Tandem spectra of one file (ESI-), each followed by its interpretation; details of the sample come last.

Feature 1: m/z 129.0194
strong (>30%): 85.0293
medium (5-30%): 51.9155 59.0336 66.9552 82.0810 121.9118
Ion C5H5O4-, likely [M-H]- of C5H6O4; structure open. Confidence 0.97. Eluted at 78 s.
Possible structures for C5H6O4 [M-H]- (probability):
Itaconic acid, C=C(CC(=O)O)C(=O)O (30%)
Citraconic acid, CC(=CC(=O)O)C(=O)O (10%)
something else (60%)
Annotated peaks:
85.0293: C4H5O2- (CO2 lost)

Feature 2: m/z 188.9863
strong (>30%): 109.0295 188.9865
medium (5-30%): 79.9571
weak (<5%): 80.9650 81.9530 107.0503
Ion C6H5O5S-, likely [M-H]- of C6H6O5S; structure open. Confidence 1.00. Eluted at 130 s.
Possible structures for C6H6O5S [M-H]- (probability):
Pyrocatechol sulfate, O=S(=O)(O)Oc1ccccc1O (21%)
Quinol sulfate, O=S(=O)(O)Oc1ccc(O)cc1 (5%)
something else (74%)
Annotated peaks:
109.0295: C6H5O2- (SO3 lost)
188.9865: C6H5O5S- precursor

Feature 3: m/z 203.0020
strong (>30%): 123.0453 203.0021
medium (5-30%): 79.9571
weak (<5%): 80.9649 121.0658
Ion C7H7O5S-, likely [M-H]- of C7H8O5S; structure open. Confidence 1.00. Eluted at 131 s.
Annotated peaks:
80.9649: HO3S- (C7H6O2 lost)
123.0453: C7H7O2- (SO3 lost)
203.0021: C7H7O5S- precursor

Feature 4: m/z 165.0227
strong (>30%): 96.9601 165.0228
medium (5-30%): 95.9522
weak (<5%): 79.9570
Ion C5H9O4S-, likely [M-H]- of C5H10O4S; structure open. Likely class: Organic sulfuric acids and derivatives. Confidence 0.99. Eluted at 141 s.
Possible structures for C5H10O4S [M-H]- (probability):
[(3-methylbut-2-en-1-yl)oxy]sulfonic acid, CC(C)=CCOS(=O)(=O)O (16%)
pent-2-enyl hydrogen sulfate, CCC=CCOS(=O)(=O)O (in silico) (3%)
something else (81%)
Annotated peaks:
96.9601: HO4S- (C5H8 lost)
165.0228: C5H9O4S- precursor

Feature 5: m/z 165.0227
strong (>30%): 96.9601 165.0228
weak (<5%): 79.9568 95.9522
Ion C5H9O4S-, likely [M-H]- of C5H10O4S; structure open. Likely class: Organic sulfuric acids and derivatives. Confidence 0.98. Eluted at 155 s.
Possible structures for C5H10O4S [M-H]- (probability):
[(3-methylbut-2-en-1-yl)oxy]sulfonic acid, CC(C)=CCOS(=O)(=O)O (16%)
pent-2-enyl hydrogen sulfate, CCC=CCOS(=O)(=O)O (in silico) (3%)
something else (81%)
Annotated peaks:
96.9601: HO4S- (C5H8 lost)
165.0228: C5H9O4S- precursor

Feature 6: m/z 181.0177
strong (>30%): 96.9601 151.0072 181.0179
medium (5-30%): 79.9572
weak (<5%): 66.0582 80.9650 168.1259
Ion C5H9O5S-, likely [M-H]- of C5H10O5S; structure open. Likely class: Organic sulfuric acids and derivatives. Confidence 0.99. Eluted at 159 s.
Possible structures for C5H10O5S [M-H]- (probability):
CC1(COS(=O)(=O)O)COC1 (in silico) (11%)
(5-methyl-2,2-dioxo-1,3,2-dioxathian-5-yl)methanol, CC1(CO)COS(=O)(=O)OC1 (7%)
something else (82%)
Annotated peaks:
80.9650: HO3S- (C5H8O2 lost)
96.9601: HO4S- (C5H8O lost)
151.0072: C4H7O4S- (CH2O lost)
181.0179: C5H9O5S- precursor

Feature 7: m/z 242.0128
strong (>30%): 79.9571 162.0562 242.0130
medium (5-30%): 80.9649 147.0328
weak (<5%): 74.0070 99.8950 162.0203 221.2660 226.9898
Ion C9H8NO5S-, likely [M-H]- of C9H9NO5S; structure open. Likely class: Organic sulfuric acids and derivatives. Confidence 0.99. Eluted at 161 s.
Possible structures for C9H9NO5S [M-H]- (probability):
(6-methoxy-1H-indol-5-yl) hydrogen sulfate, COc1cc2[nH]ccc2cc1OS(=O)(=O)O (19%)
Cn1ccc2cc(OS(=O)(=O)O)c(O)cc21 (in silico) (7%)
something else (74%)
Annotated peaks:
80.9649: HO3S- (C9H7NO2 lost)
147.0328: C8H5NO2-•
162.0562: C9H8NO2- (SO3 lost)
242.0130: C9H8NO5S- precursor

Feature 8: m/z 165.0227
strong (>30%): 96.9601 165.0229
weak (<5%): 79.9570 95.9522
Ion C5H9O4S-, likely [M-H]- of C5H10O4S; structure open. Likely class: Organic sulfuric acids and derivatives. Confidence 0.98. Eluted at 163 s.
Possible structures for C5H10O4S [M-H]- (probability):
[(3-methylbut-2-en-1-yl)oxy]sulfonic acid, CC(C)=CCOS(=O)(=O)O (16%)
pent-2-enyl hydrogen sulfate, CCC=CCOS(=O)(=O)O (in silico) (3%)
something else (81%)
Annotated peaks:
96.9601: HO4S- (C5H8 lost)
165.0229: C5H9O4S- precursor

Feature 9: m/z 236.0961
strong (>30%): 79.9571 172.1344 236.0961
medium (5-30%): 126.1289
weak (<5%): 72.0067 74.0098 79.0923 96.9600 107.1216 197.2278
Ion C9H18NO4S-, likely [M-H]- of C9H19NO4S; structure open. Confidence 0.98. Eluted at 164 s.
Possible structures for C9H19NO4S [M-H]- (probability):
(dibutylamino)-oxomethanesulfonic acid, CCCCN(CCCC)C(=O)S(=O)(=O)O (11%)
something else (89%)
Annotated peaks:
96.9600: HO4S- (C9H17N lost)
126.1289: C8H16N- (CH2O4S lost)
172.1344: C9H18NO2- (O2S lost)
236.0961: C9H18NO4S- precursor

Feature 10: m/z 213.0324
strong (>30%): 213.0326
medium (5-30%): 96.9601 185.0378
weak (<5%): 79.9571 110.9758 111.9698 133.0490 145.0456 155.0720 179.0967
Unassigned. Eluted at 166 s.

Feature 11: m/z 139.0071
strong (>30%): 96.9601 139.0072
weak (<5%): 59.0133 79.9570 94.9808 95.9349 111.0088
Ion C3H7O4S-, likely [M-H]- of C3H8O4S; structure open. Likely class: Organic sulfuric acids and derivatives. Confidence 0.98. Eluted at 169 s.
Possible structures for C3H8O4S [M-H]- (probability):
propyl hydrogen sulfate, CCCOS(=O)(=O)O (12%)
propan-2-yl hydrogen sulfate, CC(C)OS(=O)(=O)O (11%)
something else (77%)
Annotated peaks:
96.9601: HO4S- (C3H6 lost)
139.0072: C3H7O4S- precursor

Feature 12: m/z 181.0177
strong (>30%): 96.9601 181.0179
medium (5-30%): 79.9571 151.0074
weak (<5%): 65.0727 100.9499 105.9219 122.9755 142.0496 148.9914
Ion C5H9O5S-, likely [M-H]- of C5H10O5S; structure open. Likely class: Organic sulfuric acids and derivatives. Confidence 0.97. Eluted at 173 s.
Possible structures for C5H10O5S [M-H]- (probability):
CC1(COS(=O)(=O)O)COC1 (in silico) (11%)
(5-methyl-2,2-dioxo-1,3,2-dioxathian-5-yl)methanol, CC1(CO)COS(=O)(=O)OC1 (7%)
something else (82%)
Annotated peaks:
96.9601: HO4S- (C5H8O lost)
122.9755: C2H3O4S- (C3H6O lost)
148.9914: C4H5O4S- (CH4O lost)
151.0074: C4H7O4S- (CH2O lost)
181.0179: C5H9O5S- precursor

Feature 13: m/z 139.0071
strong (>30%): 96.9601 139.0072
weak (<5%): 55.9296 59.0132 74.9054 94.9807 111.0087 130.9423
Ion C3H7O4S-, likely [M-H]- of C3H8O4S; structure open. Likely class: Organic sulfuric acids and derivatives. Confidence 0.98. Eluted at 176 s.
Possible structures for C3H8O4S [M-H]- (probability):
propyl hydrogen sulfate, CCCOS(=O)(=O)O (12%)
propan-2-yl hydrogen sulfate, CC(C)OS(=O)(=O)O (11%)
something else (77%)
Annotated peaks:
96.9601: HO4S- (C3H6 lost)
139.0072: C3H7O4S- precursor

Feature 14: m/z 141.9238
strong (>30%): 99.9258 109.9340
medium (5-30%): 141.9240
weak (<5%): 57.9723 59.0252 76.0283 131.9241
Unknown. Eluted at 179 s.

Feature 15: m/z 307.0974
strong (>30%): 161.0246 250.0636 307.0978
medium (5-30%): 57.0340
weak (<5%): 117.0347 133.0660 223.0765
Ion C19H15O4-, likely [M-H]- of C19H16O4; structure open. Confidence 1.00. Eluted at 180 s.
Annotated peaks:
57.0340: C3H5O-
161.0246: C9H5O3- (C10H10O lost)
250.0636: C16H10O3-•
307.0978: C19H15O4- precursor

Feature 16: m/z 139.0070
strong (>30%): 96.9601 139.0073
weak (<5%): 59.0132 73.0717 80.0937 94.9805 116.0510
Ion C3H7O4S-, likely [M-H]- of C3H8O4S; structure open. Likely class: Organic sulfuric acids and derivatives. Confidence 0.98. Eluted at 185 s.
Possible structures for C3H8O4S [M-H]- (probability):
propyl hydrogen sulfate, CCCOS(=O)(=O)O (12%)
propan-2-yl hydrogen sulfate, CC(C)OS(=O)(=O)O (11%)
something else (77%)
Annotated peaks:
96.9601: HO4S- (C3H6 lost)
139.0073: C3H7O4S- precursor

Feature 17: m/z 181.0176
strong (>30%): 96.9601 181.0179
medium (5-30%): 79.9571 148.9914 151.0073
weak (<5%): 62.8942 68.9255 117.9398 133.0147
Ion C5H9O5S-, likely [M-H]- of C5H10O5S; structure open. Likely class: Organic sulfuric acids and derivatives. Confidence 0.98. Eluted at 189 s.
Possible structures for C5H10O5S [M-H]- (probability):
CC1(COS(=O)(=O)O)COC1 (in silico) (11%)
(5-methyl-2,2-dioxo-1,3,2-dioxathian-5-yl)methanol, CC1(CO)COS(=O)(=O)OC1 (7%)
something else (82%)
Annotated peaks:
96.9601: HO4S- (C5H8O lost)
133.0147: C4H5O5- (CH4S lost)
148.9914: C4H5O4S- (CH4O lost)
151.0073: C4H7O4S- (CH2O lost)
181.0179: C5H9O5S- precursor

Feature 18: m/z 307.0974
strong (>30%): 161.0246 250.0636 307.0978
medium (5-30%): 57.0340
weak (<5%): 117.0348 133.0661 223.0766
The ion is C19H15O4-. Likely class: Coumarins and derivatives. Confidence 1.00. Eluted at 195 s.
Annotated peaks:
57.0340: C3H5O-
161.0246: C9H5O3- (C10H10O lost)
250.0636: C16H10O3-•
307.0978: C19H15O4- precursor

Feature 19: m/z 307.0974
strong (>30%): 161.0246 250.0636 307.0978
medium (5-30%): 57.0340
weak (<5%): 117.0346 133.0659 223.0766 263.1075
Ion C19H15O4-, likely [M-H]- of C19H16O4; structure open. Likely class: Coumarins and derivatives. Confidence 1.00. Eluted at 202 s.
Annotated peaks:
57.0340: C3H5O-
161.0246: C9H5O3- (C10H10O lost)
250.0636: C16H10O3-•
307.0978: C19H15O4- precursor

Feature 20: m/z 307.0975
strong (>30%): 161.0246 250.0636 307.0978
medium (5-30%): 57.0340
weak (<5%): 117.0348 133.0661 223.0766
Ion C19H15O4-, likely [M-H]- of C19H16O4; structure open. Likely class: Coumarins and derivatives. Confidence 1.00. Eluted at 210 s.
Annotated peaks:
57.0340: C3H5O-
161.0246: C9H5O3- (C10H10O lost)
250.0636: C16H10O3-•
307.0978: C19H15O4- precursor

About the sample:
Organism: Mus musculus
Instrument: Thermo Exactive Plus Orbitrap
Method: HILIC, negative mode
Time: 9 h
Treatment: cystine starvation
Genotype: wild type
Material: bone marrow-derived macrophages
Sample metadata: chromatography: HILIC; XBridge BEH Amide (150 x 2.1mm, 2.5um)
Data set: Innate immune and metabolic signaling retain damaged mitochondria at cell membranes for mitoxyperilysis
